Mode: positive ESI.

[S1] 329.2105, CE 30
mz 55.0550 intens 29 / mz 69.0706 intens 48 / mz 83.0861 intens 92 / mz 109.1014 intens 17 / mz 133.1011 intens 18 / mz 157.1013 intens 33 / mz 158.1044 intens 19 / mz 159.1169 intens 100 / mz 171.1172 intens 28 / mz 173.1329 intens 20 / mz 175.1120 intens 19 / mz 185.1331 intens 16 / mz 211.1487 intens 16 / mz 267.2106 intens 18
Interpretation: The ion is C21H29O3+. Eluted at 12.4 min.
Peak assignments: m/z 55.0550 C4H7+; m/z 69.0706 C5H9+; m/z 83.0861 C6H11+; m/z 109.1014 C8H13+; m/z 133.1011 C10H13+; m/z 157.1013 C12H13+; m/z 159.1169 C12H15+; m/z 171.1172 C13H15+; m/z 173.1329 C13H17+; m/z 175.1120 C12H15O+; m/z 185.1331 C14H17+; m/z 211.1487 C16H19+; m/z 267.2106 C20H27+ (CH2O3 lost)

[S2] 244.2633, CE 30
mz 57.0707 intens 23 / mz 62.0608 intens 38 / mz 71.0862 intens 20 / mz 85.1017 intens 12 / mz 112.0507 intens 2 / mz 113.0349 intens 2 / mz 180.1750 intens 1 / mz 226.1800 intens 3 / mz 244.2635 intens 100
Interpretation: Likely formula C15H33NO ([M+H]+, ion C15H34NO+). Eluted at 12.4 min.
Peak assignments: m/z 57.0707 C4H9+; m/z 62.0608 C2H8NO+; m/z 71.0862 C5H11+; m/z 85.1017 C6H13+; m/z 244.2635 C15H34NO+ precursor
Candidates for C15H33NO [M+H]+, with the chance of each: 2-(tridecan-2-ylamino)ethanol, CCCCCCCCCCCC(C)NCCO: 16%; not listed: 84%

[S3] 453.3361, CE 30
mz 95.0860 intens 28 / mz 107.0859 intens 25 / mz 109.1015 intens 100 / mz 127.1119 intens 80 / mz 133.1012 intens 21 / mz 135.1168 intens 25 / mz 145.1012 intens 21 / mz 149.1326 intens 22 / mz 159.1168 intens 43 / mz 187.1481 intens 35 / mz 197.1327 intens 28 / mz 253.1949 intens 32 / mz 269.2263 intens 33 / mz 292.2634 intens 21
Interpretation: The ion is C30H45O3+. Eluted at 12.4 min.
Peak assignments: m/z 95.0860 C7H11+; m/z 107.0859 C8H11+; m/z 109.1015 C8H13+; m/z 127.1119 C8H15O+; m/z 133.1012 C10H13+; m/z 135.1168 C10H15+; m/z 145.1012 C11H13+; m/z 149.1326 C11H17+; m/z 159.1168 C12H15+; m/z 187.1481 C14H19+; m/z 197.1327 C15H17+; m/z 253.1949 C19H25+; m/z 269.2263 C20H29+

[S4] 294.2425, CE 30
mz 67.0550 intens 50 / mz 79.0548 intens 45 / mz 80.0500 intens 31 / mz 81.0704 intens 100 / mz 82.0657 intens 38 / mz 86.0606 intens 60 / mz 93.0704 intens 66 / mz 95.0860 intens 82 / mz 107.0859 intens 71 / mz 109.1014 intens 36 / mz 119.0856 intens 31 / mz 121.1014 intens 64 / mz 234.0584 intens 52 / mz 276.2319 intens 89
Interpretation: The ion is C18H32NO2+. Eluted at 12.4 min.
Peak assignments: m/z 67.0550 C5H7+; m/z 79.0548 C6H7+; m/z 80.0500 C5H6N+; m/z 81.0704 C6H9+; m/z 82.0657 C5H8N+; m/z 86.0606 C4H8NO+; m/z 93.0704 C7H9+; m/z 95.0860 C7H11+; m/z 107.0859 C8H11+; m/z 109.1014 C8H13+; m/z 119.0856 C9H11+; m/z 121.1014 C9H13+; m/z 276.2319 C18H30NO+ (H2O lost)

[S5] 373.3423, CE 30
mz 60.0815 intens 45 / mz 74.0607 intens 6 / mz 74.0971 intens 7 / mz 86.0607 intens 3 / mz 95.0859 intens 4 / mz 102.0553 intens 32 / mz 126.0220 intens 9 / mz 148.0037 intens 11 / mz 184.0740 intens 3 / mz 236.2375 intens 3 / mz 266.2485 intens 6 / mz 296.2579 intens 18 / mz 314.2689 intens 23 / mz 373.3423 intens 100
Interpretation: The ion is C21H45N2O3+. This ion alone may not settle the call. Eluted at 12.4 min.
Peak assignments: m/z 60.0815 C3H10N+; m/z 74.0607 C3H8NO+; m/z 74.0971 C4H12N+; m/z 86.0607 C4H8NO+; m/z 95.0859 C7H11+; m/z 102.0553 C4H8NO2+; m/z 314.2689 C18H36NO3+ (C3H9N lost); m/z 373.3423 C21H45N2O3+ precursor

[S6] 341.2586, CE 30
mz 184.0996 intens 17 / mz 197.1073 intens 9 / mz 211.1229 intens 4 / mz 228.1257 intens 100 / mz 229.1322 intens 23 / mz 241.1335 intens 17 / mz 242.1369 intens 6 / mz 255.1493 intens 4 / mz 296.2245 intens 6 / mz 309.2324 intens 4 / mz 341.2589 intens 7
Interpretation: Likely formula C22H32N2O ([M+H]+, ion C22H33N2O+). Eluted at 12.4 min.
Peak assignments: m/z 184.0996 C12H12N2+•; m/z 197.1073 C13H13N2+; m/z 228.1257 C14H16N2O+•; m/z 241.1335 C15H17N2O+; m/z 255.1493 C16H19N2O+ (C6H14 lost); m/z 309.2324 C21H29N2+ (CH4O lost); m/z 341.2589 C22H33N2O+ precursor

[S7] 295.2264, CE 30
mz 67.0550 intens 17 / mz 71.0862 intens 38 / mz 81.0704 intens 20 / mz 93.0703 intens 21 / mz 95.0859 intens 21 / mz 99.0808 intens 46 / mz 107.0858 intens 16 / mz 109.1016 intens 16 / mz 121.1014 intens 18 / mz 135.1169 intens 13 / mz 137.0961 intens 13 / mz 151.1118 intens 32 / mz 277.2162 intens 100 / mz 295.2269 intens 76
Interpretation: The ion is C18H31O3+. Likely class: Fatty Acyls. Eluted at 12.4 min.
Peak assignments: m/z 67.0550 C5H7+; m/z 71.0862 C5H11+; m/z 81.0704 C6H9+; m/z 93.0703 C7H9+; m/z 95.0859 C7H11+; m/z 99.0808 C6H11O+; m/z 107.0858 C8H11+; m/z 109.1016 C8H13+; m/z 121.1014 C9H13+; m/z 135.1169 C10H15+; m/z 137.0961 C9H13O+; m/z 151.1118 C10H15O+; m/z 277.2162 C18H29O2+ (H2O lost); m/z 295.2269 C18H31O3+ precursor

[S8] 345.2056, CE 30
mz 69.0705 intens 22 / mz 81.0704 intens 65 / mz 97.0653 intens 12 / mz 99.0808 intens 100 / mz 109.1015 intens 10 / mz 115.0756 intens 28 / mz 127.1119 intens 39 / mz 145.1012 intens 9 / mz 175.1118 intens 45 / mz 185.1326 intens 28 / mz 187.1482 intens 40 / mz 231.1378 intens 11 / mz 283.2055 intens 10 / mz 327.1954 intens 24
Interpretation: The ion is C21H29O4+. Eluted at 12.5 min.
Peak assignments: m/z 69.0705 C5H9+; m/z 81.0704 C6H9+; m/z 97.0653 C6H9O+; m/z 99.0808 C6H11O+; m/z 109.1015 C8H13+; m/z 115.0756 C6H11O2+; m/z 127.1119 C8H15O+; m/z 145.1012 C11H13+; m/z 175.1118 C12H15O+; m/z 185.1326 C14H17+; m/z 187.1482 C14H19+; m/z 231.1378 C15H19O2+; m/z 283.2055 C20H27O+ (CH2O3 lost); m/z 327.1954 C21H27O3+ (H2O lost)

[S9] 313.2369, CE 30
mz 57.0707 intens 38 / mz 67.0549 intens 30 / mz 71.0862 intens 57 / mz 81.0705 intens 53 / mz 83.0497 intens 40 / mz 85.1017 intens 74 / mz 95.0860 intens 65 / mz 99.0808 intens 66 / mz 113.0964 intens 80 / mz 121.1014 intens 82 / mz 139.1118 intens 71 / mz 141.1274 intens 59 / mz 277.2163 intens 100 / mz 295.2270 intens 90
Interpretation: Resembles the [M+H-H2O]+ spectrum of FA 18:1;O2 (m/z 297.2424); the precursor differs by +O. Ion formula C18H33O4+. Likely change: an extra oxygen (hydroxylated or oxidized form). The scaffold is a hypothesis. Eluted at 12.5 min.
Peak assignments: m/z 57.0707 C4H9+; m/z 67.0549 C5H7+; m/z 71.0862 C5H11+; m/z 81.0705 C6H9+; m/z 83.0497 C5H7O+; m/z 85.1017 C6H13+; m/z 95.0860 C7H11+; m/z 99.0808 C6H11O+; m/z 113.0964 C7H13O+; m/z 121.1014 C9H13+; m/z 139.1118 C9H15O+; m/z 277.2163 C18H29O2+ (2 H2O lost); m/z 295.2270 C18H31O3+ (H2O lost)

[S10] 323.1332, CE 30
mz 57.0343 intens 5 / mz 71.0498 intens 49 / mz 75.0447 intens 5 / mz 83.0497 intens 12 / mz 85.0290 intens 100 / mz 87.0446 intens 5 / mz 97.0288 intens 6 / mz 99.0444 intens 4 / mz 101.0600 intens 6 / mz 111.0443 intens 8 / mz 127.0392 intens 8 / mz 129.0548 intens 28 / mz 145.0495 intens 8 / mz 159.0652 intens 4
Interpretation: The ion is C13H23O9+. Likely class: Organooxygen compounds. Eluted at 12.5 min.
Peak assignments: m/z 57.0343 C3H5O+; m/z 71.0498 C4H7O+; m/z 75.0447 C3H7O2+; m/z 83.0497 C5H7O+; m/z 85.0290 C4H5O2+; m/z 87.0446 C4H7O2+; m/z 97.0288 C5H5O2+; m/z 99.0444 C5H7O2+; m/z 101.0600 C5H9O2+; m/z 111.0443 C6H7O2+; m/z 127.0392 C6H7O3+; m/z 129.0548 C6H9O3+; m/z 145.0495 C6H9O4+
Candidates for C13H24O10 [M+H-H2O]+, with the chance of each: methyl 2-O-fucopyranosyl-galactoside, COC1OC(CO)C(O)C(O)C1OC1OC(C)C(O)C(O)C1O: 6%; COC1C(O)C(CO)OC(O)C1OC1OC(C)C(O)C(O)C1O: 6%; not listed: 88%

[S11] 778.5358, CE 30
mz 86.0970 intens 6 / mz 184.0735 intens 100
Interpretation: Fragments are those of a phosphatidylcholine. Mass fits PC 36:6, C44H76NO8P, as [M+H]+. Eluted at 12.5 min.
Peak assignments: m/z 86.0970 C5H12N+; m/z 184.0735 C5H15NO4P+

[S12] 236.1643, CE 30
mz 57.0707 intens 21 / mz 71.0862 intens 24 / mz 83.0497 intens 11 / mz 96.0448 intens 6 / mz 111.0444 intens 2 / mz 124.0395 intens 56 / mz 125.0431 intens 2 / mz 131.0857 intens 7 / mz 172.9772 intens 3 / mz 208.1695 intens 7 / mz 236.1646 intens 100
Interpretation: The ion is C14H22NO2+. Eluted at 12.5 min.
Peak assignments: m/z 57.0707 C4H9+; m/z 71.0862 C5H11+; m/z 83.0497 C5H7O+; m/z 96.0448 C5H6NO+; m/z 111.0444 C6H7O2+; m/z 124.0395 C6H6NO2+; m/z 131.0857 C10H11+; m/z 208.1695 C13H22NO+ (CO lost); m/z 236.1646 C14H22NO2+ precursor

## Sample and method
Organism: Mus musculus
MS platform: Thermo Q Exactive Orbitrap
Sample: treatment: sham surgery; material: kidney; method: positive mode; time: day 21 after surgery; strain: C57BL/6; chromatography: Reversed phase; ACQUITY UPLC® HSS T3 column
Study: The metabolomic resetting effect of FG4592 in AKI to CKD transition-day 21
